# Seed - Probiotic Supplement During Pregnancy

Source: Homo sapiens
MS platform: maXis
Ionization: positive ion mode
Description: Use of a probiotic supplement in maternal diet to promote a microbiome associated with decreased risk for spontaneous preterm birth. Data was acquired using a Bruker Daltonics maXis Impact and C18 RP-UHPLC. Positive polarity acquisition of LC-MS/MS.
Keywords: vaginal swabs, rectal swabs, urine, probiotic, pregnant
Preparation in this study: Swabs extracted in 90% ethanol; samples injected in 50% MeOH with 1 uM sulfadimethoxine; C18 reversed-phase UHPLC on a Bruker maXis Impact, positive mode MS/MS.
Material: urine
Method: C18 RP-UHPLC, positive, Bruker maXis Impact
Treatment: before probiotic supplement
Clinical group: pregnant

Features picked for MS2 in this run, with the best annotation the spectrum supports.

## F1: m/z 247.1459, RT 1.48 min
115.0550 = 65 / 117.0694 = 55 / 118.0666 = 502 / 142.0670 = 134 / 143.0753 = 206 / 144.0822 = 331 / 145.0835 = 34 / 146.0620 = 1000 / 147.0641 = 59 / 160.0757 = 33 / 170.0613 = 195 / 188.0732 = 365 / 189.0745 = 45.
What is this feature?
Ion formula C14H19N2O2+; adduct and structure open. Class: Carboxylic acids and derivatives. (p = 1.00).
Annotated peaks: 115.0550 = C9H7+; 117.0694 = C9H9+; 118.0666 = C8H8N+; 142.0670 = C10H8N+; 144.0822 = C10H10N+; 146.0620 = C9H8NO+; 170.0613 = C11H8NO+ loss of C3H11NO; 188.0732 = C11H10NO2+ loss of C3H9N

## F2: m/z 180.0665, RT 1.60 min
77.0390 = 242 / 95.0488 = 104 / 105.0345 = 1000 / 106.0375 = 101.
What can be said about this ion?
Ion formula C9H10NO3+; adduct and structure open. Class: Benzene and substituted derivatives. (p = 1.00).
Annotated peaks: 77.0390 = C6H5+; 95.0488 = C6H7O+ loss of C3H3NO2; 105.0345 = C7H5O+ loss of C2H5NO2

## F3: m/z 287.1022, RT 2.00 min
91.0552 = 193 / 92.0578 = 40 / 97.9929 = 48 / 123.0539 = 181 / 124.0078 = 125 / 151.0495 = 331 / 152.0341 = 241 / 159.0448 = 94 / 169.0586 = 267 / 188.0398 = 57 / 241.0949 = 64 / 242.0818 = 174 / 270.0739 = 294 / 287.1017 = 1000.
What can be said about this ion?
Phenylacetylglutamine, NC(=O)CCC(NC(=O)Cc1ccccc1)C(=O)O; C13H16N2O4, [M+Na]+. No standard was run. Class: Carboxylic acids and derivatives. (p = 0.94).
Structure candidates for C13H16N2O4 [M+Na]+, most likely first: Phenylacetylglutamine, NC(=O)CCC(NC(=O)Cc1ccccc1)C(=O)O: 94%; none of these: 6%
Annotated peaks: 91.0552 = C7H7+ benzyl/tropylium; 123.0539 = C4H8N2NaO+; 151.0495 = C5H8N2NaO2+; 159.0448 = C10H7O2+; 169.0586 = C5H10N2NaO3+; 241.0949 = C12H14N2NaO2+ loss of CH2O2; 242.0818 = C12H13NNaO3+ loss of CH3NO; 270.0739 = C13H13NNaO4+ loss of NH3; 287.1017 = C13H16N2NaO4+ precursor

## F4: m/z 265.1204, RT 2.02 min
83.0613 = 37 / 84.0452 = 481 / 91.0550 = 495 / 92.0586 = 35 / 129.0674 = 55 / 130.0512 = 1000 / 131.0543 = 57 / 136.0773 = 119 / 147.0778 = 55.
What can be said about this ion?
Phenylacetylglutamine, C13H16N2O4, [M+H]+, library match (level 2). SMILES NC(=O)CCC(NC(=O)Cc1ccccc1)C(=O)O.
Annotated peaks: 83.0613 = C4H7N2+; 84.0452 = C4H6NO+; 91.0550 = C7H7+ benzyl/tropylium; 129.0674 = C5H9N2O2+; 130.0512 = C5H8NO3+ from *C(CCC(N)=O)C(=O)O; 136.0773 = C8H10NO+ from *NC(=O)Cc1ccccc1; 147.0778 = C5H11N2O3+ from *NC(CCC(N)=O)C(=O)O

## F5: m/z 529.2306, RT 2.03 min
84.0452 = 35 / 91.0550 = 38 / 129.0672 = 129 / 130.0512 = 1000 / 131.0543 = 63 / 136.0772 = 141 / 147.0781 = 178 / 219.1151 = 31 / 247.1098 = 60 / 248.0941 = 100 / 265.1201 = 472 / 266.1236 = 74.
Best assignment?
Ion formula C26H33N4O8+; adduct and structure open. Class: Carboxylic acids and derivatives. (p = 1.00).
Structure candidates for C13H16N2O4 [2M+H]+, most likely first: Phenylacetylglutamine, NC(=O)CCC(NC(=O)Cc1ccccc1)C(=O)O: 30%; none of these: 70%
Annotated peaks: 129.0672 = C5H9N2O2+; 130.0512 = C5H8NO3+; 136.0772 = C8H10NO+; 147.0781 = C5H11N2O3+; 247.1098 = C13H15N2O3+; 248.0941 = C13H14NO4+; 265.1201 = C13H17N2O4+

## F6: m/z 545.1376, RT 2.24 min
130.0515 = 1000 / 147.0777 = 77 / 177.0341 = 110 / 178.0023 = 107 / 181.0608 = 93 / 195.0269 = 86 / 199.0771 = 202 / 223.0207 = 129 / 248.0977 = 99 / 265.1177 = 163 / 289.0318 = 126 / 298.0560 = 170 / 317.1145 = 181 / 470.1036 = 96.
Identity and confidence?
Likely formula C21H28N4O9S2 ([M+H]+, ion C21H29N4O9S2+). Class: Carboxylic acids and derivatives. (p = 0.96).
Structure candidates for C21H28N4O9S2 [M+H]+, most likely first: NC(CSSCC(NC(=O)CCC(NC(=O)Cc1ccccc1)C(=O)O)C(=O)NCC(=O)O)C(=O)O (in silico): 20%; none of these: 80%
Annotated peaks: 130.0515 = C5H8NO3+; 147.0777 = C5H11N2O3+; 248.0977 = C10H18NO4S+

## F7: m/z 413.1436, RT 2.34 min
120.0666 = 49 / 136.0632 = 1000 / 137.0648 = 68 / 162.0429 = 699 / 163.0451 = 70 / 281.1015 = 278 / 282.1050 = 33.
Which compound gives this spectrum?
[M+H]+ of N6-Threonylcarbamoyladenosine (C15H20N6O8); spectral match. CC(O)C(NC(=O)Nc1ncnc2c1ncn2C1OC(CO)C(O)C1O)C(=O)O. Class: Nucleosides, nucleotides, and analogues > Purine nucleosides.
Annotated peaks: 120.0666 = C4H10NO3+ from *NC(C(=O)O)C(C)O; 136.0632 = C5H6N5+ protonated adenine; 162.0429 = C6H4N5O+; 281.1015 = C10H13N6O4+ from *n1cnc2c(NC(=O)NC(C(=O)O)C(C)O)ncnc21

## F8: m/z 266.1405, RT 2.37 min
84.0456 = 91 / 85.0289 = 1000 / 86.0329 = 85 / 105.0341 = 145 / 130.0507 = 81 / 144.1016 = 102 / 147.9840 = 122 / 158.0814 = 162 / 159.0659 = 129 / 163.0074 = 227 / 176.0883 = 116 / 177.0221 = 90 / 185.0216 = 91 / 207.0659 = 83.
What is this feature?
Ion formula C14H20NO4+; adduct and structure open. (p = 0.99).
Annotated peaks: 84.0456 = C4H6NO+; 85.0289 = C4H5O2+; 105.0341 = C7H5O+; 130.0507 = C5H8NO3+; 144.1016 = C7H14NO2+; 158.0814 = C7H12NO3+; 159.0659 = C7H11O4+; 207.0659 = C11H11O4+ loss of C3H9N
